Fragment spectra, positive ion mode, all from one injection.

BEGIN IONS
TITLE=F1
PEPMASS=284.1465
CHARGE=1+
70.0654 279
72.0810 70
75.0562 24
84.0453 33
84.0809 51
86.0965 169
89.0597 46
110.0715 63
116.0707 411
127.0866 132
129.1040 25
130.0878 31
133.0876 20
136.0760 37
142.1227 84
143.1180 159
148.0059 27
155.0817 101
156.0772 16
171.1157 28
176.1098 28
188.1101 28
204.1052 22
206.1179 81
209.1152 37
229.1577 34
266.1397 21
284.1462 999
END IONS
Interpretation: Composition C12H23NNaO5+; not identified further. This ion alone may not settle the call. (p = 0.91). Elutes at 1.6 min.
Annotated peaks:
  70.0654 = C4H8N+
  72.0810 = C4H10N+
  84.0453 = C4H6NO+
  84.0809 = C5H10N+
  86.0965 = C5H12N+
  89.0597 = C4H9O2+
  116.0707 = C5H10NO2+
  136.0760 = C8H10NO+
  142.1227 = C8H16NO+
  206.1179 = C12H16NO2+ (H7NaO3 lost)
  209.1152 = C10H18NaO3+ (C2H5NO2 lost)
  284.1462 = C12H23NNaO5+ precursor

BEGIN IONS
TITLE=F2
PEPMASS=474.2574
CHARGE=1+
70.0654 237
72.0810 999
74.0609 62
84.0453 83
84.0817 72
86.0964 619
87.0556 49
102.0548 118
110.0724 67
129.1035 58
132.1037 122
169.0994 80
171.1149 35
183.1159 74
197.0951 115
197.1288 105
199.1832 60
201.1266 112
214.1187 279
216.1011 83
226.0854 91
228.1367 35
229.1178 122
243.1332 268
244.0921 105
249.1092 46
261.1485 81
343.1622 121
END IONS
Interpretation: C20H36N5O8+; most likely C20H35N5O8 as [M+H]+. No structure assigned. (p = 0.97). Elutes at 1.8 min.
Annotated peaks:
  70.0654 = C4H8N+
  72.0810 = C4H10N+
  74.0609 = C3H8NO+
  84.0453 = C4H6NO+
  84.0817 = C5H10N+
  86.0964 = C5H12N+
  87.0556 = C3H7N2O+
  102.0548 = C4H8NO2+
  183.1159 = C14H15+
  197.1288 = C10H17N2O2+
  201.1266 = C14H17O+
  214.1187 = C9H16N3O3+
  216.1011 = C13H14NO2+
  226.0854 = C14H12NO2+
  229.1178 = C10H17N2O4+
  243.1332 = C11H19N2O4+
  244.0921 = C9H14N3O5+
  249.1092 = C9H17N2O6+
  261.1485 = C16H21O3+
  343.1622 = C14H23N4O6+

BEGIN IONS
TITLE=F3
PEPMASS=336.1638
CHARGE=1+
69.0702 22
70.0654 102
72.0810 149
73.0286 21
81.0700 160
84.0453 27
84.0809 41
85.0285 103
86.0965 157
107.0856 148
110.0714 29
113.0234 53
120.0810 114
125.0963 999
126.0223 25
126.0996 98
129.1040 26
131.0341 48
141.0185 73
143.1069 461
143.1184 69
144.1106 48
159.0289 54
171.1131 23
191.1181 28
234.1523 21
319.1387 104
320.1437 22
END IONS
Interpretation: C14H26NO8+; most likely C14H22O8 as [M+NH4]+. No structure assigned. (p = 0.96). Elutes at 2.2 min.
Annotated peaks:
  81.0700 = C6H9+
  85.0285 = C4H5O2+
  107.0856 = C8H11+
  113.0234 = C5H5O3+
  125.0963 = C8H13O+
  131.0341 = C5H7O4+
  141.0185 = C6H5O4+
  143.1069 = C8H15O2+
  159.0289 = C6H7O5+
  319.1387 = C14H23O8+ (NH3 lost)

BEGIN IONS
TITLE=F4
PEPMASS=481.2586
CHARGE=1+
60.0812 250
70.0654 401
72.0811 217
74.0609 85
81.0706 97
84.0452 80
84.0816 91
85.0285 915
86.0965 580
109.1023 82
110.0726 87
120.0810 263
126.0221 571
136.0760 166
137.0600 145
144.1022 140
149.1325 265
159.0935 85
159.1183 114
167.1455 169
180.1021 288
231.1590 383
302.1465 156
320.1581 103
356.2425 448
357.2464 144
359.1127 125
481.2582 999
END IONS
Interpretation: C21H41N2O8S+; most likely C21H40N2O8S as [M+H]+. No structure assigned. (p = 0.91). Elutes at 2.9 min.
Candidates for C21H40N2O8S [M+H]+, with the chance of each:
  C[N+](C)(C)CC(CC(=O)[O-])OC(=O)CCCCCCCCCCC(=O)NCCS(=O)(=O)O (in silico), p=0.21
  other, p=0.79
Annotated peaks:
  60.0812 = C3H10N+
  70.0654 = C4H8N+
  72.0811 = C4H10N+
  74.0609 = C3H8NO+
  81.0706 = C6H9+
  84.0452 = C4H6NO+
  84.0816 = C5H10N+
  85.0285 = C4H5O2+
  86.0965 = C5H12N+
  109.1023 = C8H13+
  120.0810 = C8H10N+
  126.0221 = C2H8NO3S+
  136.0760 = C8H10NO+
  137.0600 = C8H9O2+
  144.1022 = C7H14NO2+
  149.1325 = C11H17+
  180.1021 = C10H14NO2+
  231.1590 = C12H23O4+
  302.1465 = C13H22N2O6+•
  356.2425 = C19H34NO5+
  481.2582 = C21H41N2O8S+ precursor

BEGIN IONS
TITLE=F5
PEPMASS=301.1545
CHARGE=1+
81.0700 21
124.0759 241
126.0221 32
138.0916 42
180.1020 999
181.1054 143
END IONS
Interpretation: Composition C17H21N2O3+; not identified further. (p = 0.98). Elutes at 3.1 min.
Annotated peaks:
  124.0759 = C7H10NO+
  138.0916 = C8H12NO+
  180.1020 = C10H14NO2+

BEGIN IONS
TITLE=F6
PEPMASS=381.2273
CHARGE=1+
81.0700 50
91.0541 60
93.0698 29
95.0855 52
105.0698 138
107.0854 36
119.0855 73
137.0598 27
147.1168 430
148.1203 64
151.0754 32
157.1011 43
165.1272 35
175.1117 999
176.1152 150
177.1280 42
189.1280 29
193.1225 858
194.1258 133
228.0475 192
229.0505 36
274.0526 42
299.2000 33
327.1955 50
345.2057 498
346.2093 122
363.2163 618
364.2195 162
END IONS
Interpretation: C21H33O6+; most likely C21H32O6 as [M+H]+. No structure assigned. (p = 0.75). Elutes at 3.2 min.
Annotated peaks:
  81.0700 = C6H9+
  91.0541 = C7H7+
  95.0855 = C7H11+
  105.0698 = C8H9+
  119.0855 = C9H11+
  147.1168 = C11H15+
  157.1011 = C12H13+
  175.1117 = C12H15O+
  177.1280 = C12H17O+
  193.1225 = C12H17O2+
  327.1955 = C21H27O3+ (3 H2O lost)
  345.2057 = C21H29O4+ (2 H2O lost)
  363.2163 = C21H31O5+ (H2O lost)

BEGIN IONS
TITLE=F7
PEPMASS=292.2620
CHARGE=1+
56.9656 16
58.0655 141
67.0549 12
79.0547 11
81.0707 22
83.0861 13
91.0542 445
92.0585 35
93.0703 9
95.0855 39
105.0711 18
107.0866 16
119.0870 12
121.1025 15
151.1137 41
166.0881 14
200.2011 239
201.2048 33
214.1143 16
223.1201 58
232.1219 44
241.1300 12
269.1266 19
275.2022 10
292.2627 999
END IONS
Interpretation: C19H34NO+; most likely C19H34NO as [M]+. No structure assigned. (p = 0.93). Elutes at 3.4 min.
Candidates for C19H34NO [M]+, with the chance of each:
  C[N+](C)(CCCCCCCCCCO)Cc1ccccc1 (in silico), p=0.22
  other, p=0.78
Annotated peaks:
  58.0655 = C3H8N+
  81.0707 = C6H9+
  91.0542 = C7H7+
  95.0855 = C7H11+
  200.2011 = C12H26NO+ (C7H8 lost)
  292.2627 = C19H34NO+ precursor

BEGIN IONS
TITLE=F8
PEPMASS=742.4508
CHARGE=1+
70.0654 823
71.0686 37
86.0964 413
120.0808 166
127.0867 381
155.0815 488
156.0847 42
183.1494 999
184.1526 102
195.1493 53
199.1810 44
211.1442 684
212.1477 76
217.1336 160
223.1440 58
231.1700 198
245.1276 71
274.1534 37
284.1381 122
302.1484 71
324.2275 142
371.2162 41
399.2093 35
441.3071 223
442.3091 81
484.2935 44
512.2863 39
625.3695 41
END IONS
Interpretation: C38H60N7O8+; most likely C38H59N7O8 as [M+H]+. No structure assigned. Likely class: Polypeptides. (p = 0.99). Elutes at 3.4 min.
Candidates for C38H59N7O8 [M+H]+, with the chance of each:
  CCC(C)C(NC(=O)C(NC(=O)C1CCCN1C(=O)C(Cc1ccccc1)NC(=O)C1CCCN1C(=O)CN)C(C)CC)C(=O)NC(C(=O)O)C(C)C, p=0.48
  CCC(C)C(NC(=O)C1CCCN1C(=O)C(Cc1ccccc1)NC(=O)C1CCCN1C(=O)CN)C(=O)NC(CC(C)C)C(=O)NC(C(=O)O)C(C)C, p=0.12
  other, p=0.40
Annotated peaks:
  70.0654 = C4H8N+
  86.0964 = C5H12N+
  120.0808 = C8H10N+
  127.0867 = C6H11N2O+
  155.0815 = C7H11N2O2+
  183.1494 = C10H19N2O+
  195.1493 = C11H19N2O+
  199.1810 = C11H23N2O+
  211.1442 = C11H19N2O2+
  217.1336 = C13H17N2O+
  223.1440 = C12H19N2O2+
  231.1700 = C11H23N2O3+
  245.1276 = C14H17N2O2+
  324.2275 = C17H30N3O3+
  441.3071 = C22H41N4O5+

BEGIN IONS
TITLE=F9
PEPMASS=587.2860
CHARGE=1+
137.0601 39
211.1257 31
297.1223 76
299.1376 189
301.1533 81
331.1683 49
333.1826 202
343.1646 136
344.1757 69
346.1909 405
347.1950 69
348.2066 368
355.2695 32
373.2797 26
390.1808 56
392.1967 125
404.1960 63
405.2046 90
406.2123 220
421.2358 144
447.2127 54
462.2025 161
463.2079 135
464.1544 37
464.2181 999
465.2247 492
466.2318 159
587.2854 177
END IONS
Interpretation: C33H39N4O6+; most likely C33H38N4O6 as [M+H]+. No structure assigned. Likely class: Tetrapyrroles and derivatives. (p = 0.98). Elutes at 3.8 min.
Candidates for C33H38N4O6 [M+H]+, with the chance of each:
  C=CC1=C(C)C(Cc2[nH]c(C=c3[nH]c(=CC4=NC(=O)C(C)C4=CC)c(C)c3CCC(=O)O)c(CCC(=O)O)c2C)NC1=O, p=0.22
  other, p=0.78
Annotated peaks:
  297.1223 = C17H17N2O3+
  299.1376 = C17H19N2O3+
  301.1533 = C17H21N2O3+
  331.1683 = C23H23O2+
  333.1826 = C18H25N2O4+
  343.1646 = C19H23N2O4+
  344.1757 = C22H22N3O+
  346.1909 = C22H24N3O+
  348.2066 = C22H26N3O+
  390.1808 = C23H24N3O3+
  392.1967 = C23H26N3O3+
  404.1960 = C24H26N3O3+
  406.2123 = C24H28N3O3+
  462.2025 = C26H28N3O5+
  463.2079 = C26H29N3O5+•
  464.2181 = C26H30N3O5+
  465.2247 = C28H33O6+
  466.2318 = C26H32N3O5+
  587.2854 = C33H39N4O6+ precursor

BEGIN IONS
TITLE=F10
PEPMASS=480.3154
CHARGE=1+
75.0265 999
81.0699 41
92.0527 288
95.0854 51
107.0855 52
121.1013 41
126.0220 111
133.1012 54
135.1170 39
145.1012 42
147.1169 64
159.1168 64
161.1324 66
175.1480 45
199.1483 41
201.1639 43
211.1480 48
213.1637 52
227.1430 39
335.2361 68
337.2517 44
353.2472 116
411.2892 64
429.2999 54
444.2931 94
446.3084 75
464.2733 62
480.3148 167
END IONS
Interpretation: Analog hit: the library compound | CSCCNC1CCC2(C)C(C1)CC(O)C1C2CC(O)C2(C)C(C(C)CCC(=O)O)CCC12 | [M+H]+ | delta -2.0157 | -H2. 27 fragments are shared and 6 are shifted. That gives C27H45NO4S ([M+H]+). Probably two fewer hydrogens (one more ring or double bond); the site is not known. The formula is firmer than the structure. Elutes at 4.3 min.
Annotated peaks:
  75.0265 = C3H7S+
  81.0699 = C6H9+
  92.0527 = C3H10NS+
  95.0854 = C7H11+
  107.0855 = C8H11+
  121.1013 = C9H13+
  133.1012 = C10H13+
  135.1170 = C10H15+
  145.1012 = C11H13+
  147.1169 = C11H15+
  159.1168 = C12H15+
  161.1324 = C12H17+
  199.1483 = C15H19+
  201.1639 = C15H21+
  211.1480 = C16H19+
  213.1637 = C16H21+
  227.1430 = C16H19O+
  335.2361 = C24H31O+
  337.2517 = C24H33O+
  353.2472 = C24H33O2+
  444.2931 = C27H42NO2S+ (2 H2O lost)
  480.3148 = C27H46NO4S+ precursor

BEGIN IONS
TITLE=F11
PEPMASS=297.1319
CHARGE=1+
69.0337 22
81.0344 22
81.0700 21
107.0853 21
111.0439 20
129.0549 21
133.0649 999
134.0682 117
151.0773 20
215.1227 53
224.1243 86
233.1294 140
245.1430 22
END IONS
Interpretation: C15H21O6+; most likely C15H20O6 as [M+H]+. No structure assigned. (p = 0.90). Elutes at 4.7 min.
Annotated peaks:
  133.0649 = C9H9O+

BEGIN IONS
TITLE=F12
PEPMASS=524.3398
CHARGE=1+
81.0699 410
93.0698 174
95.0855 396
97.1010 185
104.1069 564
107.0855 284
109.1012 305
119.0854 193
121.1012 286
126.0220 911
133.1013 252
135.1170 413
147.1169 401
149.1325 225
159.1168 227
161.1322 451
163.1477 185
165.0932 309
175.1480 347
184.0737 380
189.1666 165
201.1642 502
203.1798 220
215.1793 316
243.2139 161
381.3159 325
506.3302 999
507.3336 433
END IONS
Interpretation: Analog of 3-hydroxy-5-cholestenoic acid (CC(CCCC(C)C1CCC2C3CC=C4CC(O)CCC4(C)C3CCC12C)C(=O)O); mass difference +107.0041, +C2H5NO2S. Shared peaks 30, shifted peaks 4. Formula C29H49NO5S, [M+H]+. Treat the relationship as a lead only. Elutes at 4.7 min.
Annotated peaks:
  81.0699 = C6H9+
  93.0698 = C7H9+
  95.0855 = C7H11+
  97.1010 = C7H13+
  107.0855 = C8H11+
  109.1012 = C8H13+
  119.0854 = C9H11+
  121.1012 = C9H13+
  133.1013 = C10H13+
  135.1170 = C10H15+
  147.1169 = C11H15+
  149.1325 = C11H17+
  159.1168 = C12H15+
  161.1322 = C12H17+
  163.1477 = C12H19+
  175.1480 = C13H19+
  189.1666 = C11H25S+
  201.1642 = C15H21+
  203.1798 = C15H23+
  215.1793 = C16H23+
  243.2139 = C15H31S+
  381.3159 = C27H41O+
  506.3302 = C29H48NO4S+ (H2O lost)

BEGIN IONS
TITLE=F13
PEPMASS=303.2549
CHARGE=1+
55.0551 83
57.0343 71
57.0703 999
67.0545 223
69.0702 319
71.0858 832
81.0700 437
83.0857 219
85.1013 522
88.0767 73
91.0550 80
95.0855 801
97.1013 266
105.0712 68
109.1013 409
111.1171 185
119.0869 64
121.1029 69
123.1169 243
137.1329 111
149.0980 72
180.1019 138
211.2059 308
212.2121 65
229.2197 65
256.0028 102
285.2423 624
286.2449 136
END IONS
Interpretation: MG 14:0, C17H34O4, [M+H]+ (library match). The spectrum gives chain length, not branching or attachment site. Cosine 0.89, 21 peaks. Elutes at 4.9 min.
Annotated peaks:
  55.0551 = C4H7+
  57.0343 = C3H5O+
  57.0703 = C4H9+
  67.0545 = C5H7+
  69.0702 = C5H9+
  71.0858 = C5H11+
  81.0700 = C6H9+
  83.0857 = C6H11+
  85.1013 = C6H13+
  95.0855 = C7H11+
  97.1013 = C7H13+
  109.1013 = C8H13+
  111.1171 = C8H15+
  123.1169 = C9H15+
  137.1329 = C10H17+
  211.2059 = C14H27O+ (C3H8O3 lost)
  285.2423 = C17H33O3+ (H2O lost)

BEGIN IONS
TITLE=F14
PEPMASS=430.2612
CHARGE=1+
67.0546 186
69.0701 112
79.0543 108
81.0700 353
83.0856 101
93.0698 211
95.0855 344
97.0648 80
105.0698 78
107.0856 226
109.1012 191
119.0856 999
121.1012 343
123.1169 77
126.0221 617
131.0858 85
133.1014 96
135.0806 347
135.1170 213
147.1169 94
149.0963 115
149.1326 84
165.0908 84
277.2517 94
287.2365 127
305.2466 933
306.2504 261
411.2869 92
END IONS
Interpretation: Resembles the [M+H]+ spectrum of FA 20:4 amide of taurine (m/z 412.2516); the precursor differs by +H2O. 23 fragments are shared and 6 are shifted. That gives C22H40NO5S+. The formula is firmer than the structure. Elutes at 5.2 min.
Annotated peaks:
  67.0546 = C5H7+
  69.0701 = C5H9+
  79.0543 = C6H7+
  81.0700 = C6H9+
  83.0856 = C6H11+
  93.0698 = C7H9+
  95.0855 = C7H11+
  97.0648 = C6H9O+
  105.0698 = C8H9+
  107.0856 = C8H11+
  109.1012 = C8H13+
  119.0856 = C9H11+
  121.1012 = C9H13+
  123.1169 = C9H15+
  126.0221 = C2H8NO3S+
  131.0858 = C10H11+
  133.1014 = C10H13+
  135.0806 = C9H11O+
  135.1170 = C10H15+
  147.1169 = C11H15+
  149.0963 = C10H13O+
  149.1326 = C11H17+
  277.2517 = C19H33O+
  287.2365 = C20H31O+
  305.2466 = C20H33O2+

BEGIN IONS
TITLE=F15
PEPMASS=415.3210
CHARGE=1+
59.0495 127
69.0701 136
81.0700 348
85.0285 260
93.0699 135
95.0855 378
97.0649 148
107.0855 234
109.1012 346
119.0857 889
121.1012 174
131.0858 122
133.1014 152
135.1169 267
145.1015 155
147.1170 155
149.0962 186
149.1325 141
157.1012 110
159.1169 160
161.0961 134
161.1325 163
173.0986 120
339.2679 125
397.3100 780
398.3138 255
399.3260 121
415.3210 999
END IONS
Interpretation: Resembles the [M+H-H2O]+ spectrum of Methyl Deoxycholate (COC(=O)CCC(C)C1CCC2C3CCC4CC(O)CCC4(C)C3CC(O)C12C, m/z 389.3050); the precursor differs by +C2H2. (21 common, 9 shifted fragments) That gives C27H43O3+. The formula is firmer than the structure. Elutes at 5.3 min.
Annotated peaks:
  69.0701 = C5H9+
  81.0700 = C6H9+
  93.0699 = C7H9+
  95.0855 = C7H11+
  107.0855 = C8H11+
  109.1012 = C8H13+
  119.0857 = C9H11+
  121.1012 = C9H13+
  131.0858 = C10H11+
  133.1014 = C10H13+
  135.1169 = C10H15+
  145.1015 = C11H13+
  147.1170 = C11H15+
  149.1325 = C11H17+
  157.1012 = C12H13+
  159.1169 = C12H15+
  161.1325 = C12H17+
  339.2679 = C24H35O+ (C3H8O2 lost)
  397.3100 = C27H41O2+ (H2O lost)
  415.3210 = C27H43O3+ precursor

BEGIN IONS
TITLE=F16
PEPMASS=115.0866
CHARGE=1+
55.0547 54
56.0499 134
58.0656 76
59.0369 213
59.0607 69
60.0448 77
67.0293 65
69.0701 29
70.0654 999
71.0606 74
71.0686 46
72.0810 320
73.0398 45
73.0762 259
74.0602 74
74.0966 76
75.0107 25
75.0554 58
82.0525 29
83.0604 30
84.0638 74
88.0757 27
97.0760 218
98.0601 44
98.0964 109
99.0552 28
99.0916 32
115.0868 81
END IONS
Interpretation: C5H11N2O+; most likely C5H10N2O as [M+H]+. No structure assigned. (p = 0.90). Elutes at 6.0 min.
Annotated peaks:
  55.0547 = C4H7+ (CH4N2O lost)
  56.0499 = C3H6N+ (C2H5NO lost)
  58.0656 = C3H8N+ (C2H3NO lost)
  59.0607 = C2H7N2+ (C3H4O lost)
  60.0448 = C2H6NO+ (C3H5N lost)
  67.0293 = C3H3N2+ (C2H8O lost)
  70.0654 = C4H8N+ (CH3NO lost)
  71.0606 = C3H7N2+ (C2H4O lost)
  72.0810 = C4H10N+ (HNCO lost)
  73.0398 = C2H5N2O+ (C3H6 lost)
  73.0762 = C3H9N2+ (C2H2O lost)
  74.0602 = C3H8NO+ (C2H3N lost)
  75.0554 = C2H7N2O+ (C3H4 lost)
  97.0760 = C5H9N2+ (H2O lost)
  98.0601 = C5H8NO+ (NH3 lost)
  115.0868 = C5H11N2O+ precursor

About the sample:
Species: Mus musculus
Acquired on: Q-Exactive
Preparation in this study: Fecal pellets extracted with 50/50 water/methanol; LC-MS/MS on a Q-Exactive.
Latitude and longitude as deposited: 32.84 N, 117.26 W
Genotype: LDLR knockout
Material: feces
Extract: 50/50 water/methanol
Dose: 4 weeks
Medium: high-fat diet
Cage: 12
Time: collection 8
Setting: On counter
Treatment: room air control
Title: Mouse Fecal Metabolites
Tags: Mouse, Fecal, Feces
MassIVE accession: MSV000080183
